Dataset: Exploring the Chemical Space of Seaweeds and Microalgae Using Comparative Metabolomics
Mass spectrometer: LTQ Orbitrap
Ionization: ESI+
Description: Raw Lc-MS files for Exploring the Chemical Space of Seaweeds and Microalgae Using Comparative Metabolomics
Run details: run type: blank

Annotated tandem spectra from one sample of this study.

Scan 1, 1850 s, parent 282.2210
strong (>30%): 134.0964 [C9H12N+] 170.0963 [C12H12N+] 226.1588 [C16H20N+] 227.1621 282.2212 [C20H28N+ precursor]
medium (5-30%): 135.0998 171.0995 210.1275 [C15H16N+] 247.2418 265.2523
Best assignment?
Ion C20H28N+, likely [M+H]+ of C20H27N; structure open. Confidence 0.97.
Structure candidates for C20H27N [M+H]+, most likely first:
- DBDPA, CC(C)(C)c1ccc(Nc2ccc(C(C)(C)C)cc2)cc1 28%
- none of these 72%

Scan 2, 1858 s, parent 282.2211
strong (>30%): 134.0964 [C9H12N+] 170.0964 [C12H12N+] 181.0885 196.1122 [C14H14N+] 197.1154 210.1276 [C15H16N+] 226.1589 [C16H20N+] 227.1620 282.2213 [C20H28N+ precursor]
medium (5-30%): 182.0963 [C13H12N+]
What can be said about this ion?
Ion C20H28N+, likely [M+H]+ of C20H27N; structure open. Confidence 0.95.

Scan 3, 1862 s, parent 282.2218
strong (>30%): 134.0963 [C9H12N+] 210.1276 [C15H16N+] 211.1353 [C15H17N+•] 282.2211 [C20H28N+ precursor]
medium (5-30%): 170.0963 [C12H12N+] 181.0885 182.0963 [C13H12N+] 196.1119 [C14H14N+] 247.2416 265.2521
Annotation?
Ion C20H28N+, likely [M+H]+ of C20H27N; structure open. Confidence 0.97.
Structure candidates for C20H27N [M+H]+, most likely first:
- N-phenyl-4-(2,4,4-trimethylpentan-2-yl)aniline, CC(C)(C)CC(C)(C)c1ccc(Nc2ccccc2)cc1 32%
- DBDPA, CC(C)(C)c1ccc(Nc2ccc(C(C)(C)C)cc2)cc1 4%
- none of these 64%
